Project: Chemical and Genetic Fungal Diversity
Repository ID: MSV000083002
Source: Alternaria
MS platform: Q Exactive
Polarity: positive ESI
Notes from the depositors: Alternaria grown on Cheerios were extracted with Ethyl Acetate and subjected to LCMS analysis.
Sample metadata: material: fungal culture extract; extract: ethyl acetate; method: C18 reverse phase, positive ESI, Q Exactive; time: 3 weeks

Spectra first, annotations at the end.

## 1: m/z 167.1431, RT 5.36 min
- dominant: 69.0700 [C5H9+], 83.0855 [C6H11+], 97.0648 [C6H9O+], 111.0805 [C7H11O+], 167.1431 [precursor]
- major: 55.0546 [C4H7+], 57.0702 [C4H9+], 73.0648 [C4H9O+], 95.0855 [C7H11+], 107.0855 [C8H11+], 123.1168
- minor: 97.1012 [C7H13+], 109.1012 [C8H13+], 121.1012
## 2: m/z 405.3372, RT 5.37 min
- dominant: 81.0700 [C6H9+], 95.0856 [C7H11+], 109.1013 [C8H13+], 405.3360 [precursor]
- major: 69.0700 [C5H9+], 85.0649, 93.0700 [C7H9+], 107.0856 [C8H11+], 121.1012, 123.1169, 135.1169, 153.1275 [C10H17O+], 369.3151 [C26H41O+], 387.3256 [C26H43O2+]
## 3: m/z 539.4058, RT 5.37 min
- dominant: 167.1431 [C11H19O+], 270.2065 [C15H28NO3+]
- minor: 57.0702 [C4H9+], 83.0856 [C6H11+], 86.0601 [C4H8NO+], 95.0856 [C7H11+], 111.0806 [C7H11O+], 123.1169, 149.1325 [C11H17+], 271.2099
- trace: 73.0649 [C4H9O+], 97.0649 [C6H9O+], 97.1012 [C7H13+], 107.0856 [C8H11+]
## 4: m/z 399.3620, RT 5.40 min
- dominant: 81.0700 [C6H9+], 95.0856 [C7H11+], 109.1013 [C8H13+], 149.1326 [C11H17+], 399.3624 [precursor]
- major: 107.0856 [C8H11+], 121.1013, 123.1169, 135.1170, 137.1326 [C10H17+], 147.1169, 161.1325 [C12H17+], 163.1483 [C12H19+], 177.1639 [C13H21+]
## 5: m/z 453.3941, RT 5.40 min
- dominant: 81.0700 [C6H9+], 95.0856 [C7H11+], 109.1013 [C8H13+], 121.1013, 123.1169, 135.1170, 149.1326 [C11H17+]
- major: 69.0701 [C5H9+], 107.0856 [C8H11+], 137.1326 [C10H17+], 161.1325 [C12H17+], 163.1483 [C12H19+], 177.1639 [C13H21+], 399.3624 [C28H47O+]
## 6: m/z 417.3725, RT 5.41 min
- dominant: 81.0700 [C6H9+], 95.0856 [C7H11+], 109.1013 [C8H13+], 121.1013, 149.1326 [C11H17+]
- major: 69.0700 [C5H9+], 93.0700 [C7H9+], 107.0856 [C8H11+], 123.1169, 135.1169, 137.1327 [C10H17+], 161.1326 [C12H17+], 163.1483 [C12H19+]
- minor: 177.1640 [C13H21+]
## 7: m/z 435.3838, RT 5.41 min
- dominant: 81.0700 [C6H9+], 95.0856 [C7H11+], 109.1013 [C8H13+], 121.1013, 149.1326 [C11H17+]
- major: 69.0700 [C5H9+], 83.0856 [C6H11+], 93.0699 [C7H9+], 107.0856 [C8H11+], 123.1169, 135.1169, 137.1326 [C10H17+], 161.1326 [C12H17+], 163.1481 [C12H19+]
## 8: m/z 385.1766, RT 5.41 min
- dominant: 325.1546 [C19H21N2O3+], 353.1495 [C20H21N2O4+], 367.1652 [C21H23N2O4+]
- major: 182.0813 [C9H12NO3+], 307.1442 [C19H19N2O2+], 335.1391 [C20H19N2O3+]
- minor: 144.0809 [C10H10N+], 146.0602 [C9H8NO+], 184.1122 [C13H14N+], 186.1279 [C13H16N+], 265.1338 [C17H17N2O+], 326.1580, 354.1528, 368.1683
## 9: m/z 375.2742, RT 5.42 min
- dominant: 279.2320 [C18H31O2+], 297.2425 [C18H33O3+]
- major: 81.0700 [C6H9+], 95.0856 [C7H11+], 109.1013 [C8H13+], 261.2216 [C18H29O+]
- minor: 67.0544 [C5H7+], 69.0700 [C5H9+], 121.1013, 123.1169, 135.1170, 243.2110 [C18H27+], 280.2355, 321.2424 [C20H33O3+]
## 10: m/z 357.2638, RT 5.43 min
- dominant: 279.2319 [C18H31O2+], 297.2424 [C18H33O3+]
- major: 81.0700 [C6H9+], 95.0856 [C7H11+], 261.2215 [C18H29O+]
- minor: 67.0544 [C5H7+], 69.0700 [C5H9+], 93.0700 [C7H9+], 107.0856 [C8H11+], 109.1012 [C8H13+], 121.1012, 123.1168, 135.1169, 280.2353
## 11: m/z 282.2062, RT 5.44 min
- dominant: 95.0856 [C7H11+], 137.1326 [C10H17+]
- major: 81.0700 [C6H9+], 86.0601 [C4H8NO+], 107.0856 [C8H11+], 109.1013 [C8H13+], 121.1013, 151.1482 [C11H19+], 161.1326 [C12H17+], 179.1432 [C12H19O+], 282.2049 [precursor]
- minor: 69.0336 [C4H5O+], 69.0700 [C5H9+], 123.1169
## 12: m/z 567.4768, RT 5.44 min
- dominant: 81.0700 [C6H9+], 95.0856 [C7H11+], 99.0441, 109.1012 [C8H13+], 121.1012, 135.1169, 149.1325 [C11H17+]
- major: 93.0699 [C7H9+], 107.0856 [C8H11+], 133.1013, 141.0911, 147.1169, 161.1325 [C12H17+], 163.1482 [C12H19+]
## 13: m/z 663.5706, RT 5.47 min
- dominant: 81.0699 [C6H9+], 95.0855 [C7H11+], 107.0855 [C8H11+], 109.1012 [C8H13+], 121.1012, 135.1169
- major: 93.0699 [C7H9+], 119.0856 [C9H11+], 123.1168, 133.1012, 147.1168, 149.1325 [C11H17+], 153.1274 [C10H17O+], 161.1325 [C12H17+]
## 14: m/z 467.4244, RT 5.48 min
- dominant: 81.0699 [C6H9+], 95.0856 [C7H11+], 109.1012 [C8H13+], 121.1012, 149.1325 [C11H17+], 467.4252 [precursor]
- major: 69.0700 [C5H9+], 107.0856 [C8H11+], 123.1168, 135.1169, 147.1169, 161.1325 [C12H17+], 163.1482 [C12H19+], 177.1638 [C13H21+]
## 15: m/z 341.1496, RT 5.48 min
- dominant: 341.1494 [precursor]
- minor: 134.0600 [C8H8NO+], 160.0757 [C10H10NO+], 170.0965 [C12H12N+], 201.1149 [C13H15NO+•], 202.1227 [C13H16NO+], 240.1020 [C15H14NO2+], 323.1389 [C19H19N2O3+]
- trace: 200.1071 [C13H14NO+], 281.1284 [C17H17N2O2+], 295.1441 [C18H19N2O2+], 299.1385 [C17H19N2O3+], 305.1285 [C19H17N2O2+], 324.1469
## 16: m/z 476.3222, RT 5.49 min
- dominant: 81.0700 [C6H9+], 95.0856 [C7H11+], 279.2319 [C18H31O2+]
- major: 67.0544 [C5H7+], 109.1013 [C8H13+]
- minor: 69.0700 [C5H9+], 107.0856 [C8H11+], 121.1013, 123.1169, 135.1169, 137.1326 [C10H17+], 173.1326 [C13H17+], 209.1536 [C13H21O2+], 280.2357
## 17: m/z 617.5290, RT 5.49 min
- dominant: 81.0699 [C6H9+], 95.0855 [C7H11+], 109.1012 [C8H13+], 121.1012, 135.1169
- major: 93.0699 [C7H9+], 107.0856 [C8H11+], 119.0856 [C9H11+], 123.1168, 133.1012, 147.1169, 149.1325 [C11H17+], 161.1325 [C12H17+], 617.5245 [precursor]
## 18: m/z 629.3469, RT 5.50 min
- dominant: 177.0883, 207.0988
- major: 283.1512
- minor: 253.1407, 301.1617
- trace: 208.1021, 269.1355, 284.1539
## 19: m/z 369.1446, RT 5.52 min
- dominant: 341.1495 [C19H21N2O4+]
- major: 201.1149 [C13H15NO+•], 202.1227 [C13H16NO+], 323.1391 [C19H19N2O3+], 369.1433 [precursor]
- minor: 95.0856 [C7H11+], 134.0601 [C8H8NO+], 160.0757 [C10H10NO+], 170.0600 [C11H8NO+], 182.0813 [C9H12NO3+], 185.1288, 240.1019 [C15H14NO2+], 342.1528, 351.1335 [C20H19N2O4+]
## 20: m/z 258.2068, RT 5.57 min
- dominant: 57.0702 [C4H9+], 85.1012 [C6H13+], 165.1638 [C12H21+]
- major: 71.0856 [C5H11+], 95.0856 [C7H11+], 109.1012 [C8H13+]
- minor: 69.0700 [C5H9+], 76.0394 [C2H6NO2+], 81.0699 [C6H9+], 99.0805 [C6H11O+], 99.1169 [C7H15+], 123.1168, 183.1744 [C12H23O+], 258.2065 [precursor]

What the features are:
1 (167.1431): Ion formula C11H19O+; adduct and structure open. (p = 1.00) Possibly an in-source product of 3.
2 (405.3372): Level 3: related to the [M+H-H2O]+ ion of Panaxatriol, CC1(C)CCCC(C)(C2CCC3(C)C2C(O)CC2C4(C)CCC(O)C(C)(C)C4C(O)CC23C)O1, with -C4H6 (-54.0470 Da). Ion formula C26H45O3+. The scaffold is a hypothesis.
3 (539.4058): Ion formula C30H55N2O6+; adduct and structure open. (p = 0.96)
4 (399.3620): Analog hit: 24(S)-hydroxycholesterol | CC(C)C(O)CCC(C)C1CCC2C3CC=C4CC(O)CCC4(C)C3CCC12C | [M+H-H2O]+ | delta +14.0157 | +CH2. That gives C28H47O+. Probably one more CH2 (methylated form or homolog); the site is not known. Co-elutes with 5, which gives this ion as a fragment: possibly formed in the source.
5 (453.3941): Ion C28H53O4+, likely [M+H]+ of C28H52O4; structure open. Likely class: Prenol lipids. (p = 0.85)
6 (417.3725): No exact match. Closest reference: Uvaol, CC1CCC2(CO)CCC3(C)C(=CCC4C5(C)CCC(O)C(C)(C)C5CCC43C)C2C1C ([M+H]+ 443.3884), shifted by -26.0157 (-C2H2). That gives C28H48O2 ([M+H]+). Likely change: C2H2 fewer. The scaffold is a hypothesis.
7 (435.3838): Best ion formula, uncertain: C28H51O3+. (p = 0.88)
8 (385.1766): Ion C21H25N2O5+, likely [M+H]+ of C21H24N2O5; structure open. (p = 0.97)
9 (375.2742): Ion C20H39O6+, likely [M+H]+ of C20H38O6; structure open.
10 (357.2638): Ion formula C20H37O5+; adduct and structure open.
11 (282.2062): Ion formula C16H28NO3+; adduct and structure open. (p = 0.99)
12 (567.4768): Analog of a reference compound (C=C(C)C1CCC2(COC(C)=O)CCC3(C)C(CCC4C5(C)CCC(=O)C(C)(C)C5CCC43C)C12); mass difference +84.0939, +C6H12. Formula C38H62O3, [M+H]+. The link is tentative.
13 (663.5706): Best ion formula, uncertain: C45H75O3+. (p = 0.59)
14 (467.4244): Ion formula C33H55O+; adduct and structure open.
15 (341.1496): Ion formula C19H21N2O4+; adduct and structure open.
16 (476.3222): Ion C24H46NO8+, likely [M+NH4]+ of C24H42O8; structure open.
17 (617.5290): Formula only (level 4): ion C43H69O2+; adduct uncertain.
18 (629.3469): Unassigned.
19 (369.1446): Ion C20H21N2O5+, likely [M+H]+ of C20H20N2O5; structure open.
20 (258.2068): Ion C14H28NO3+, likely [M+H]+ of C14H27NO3; structure open. (p = 0.98)
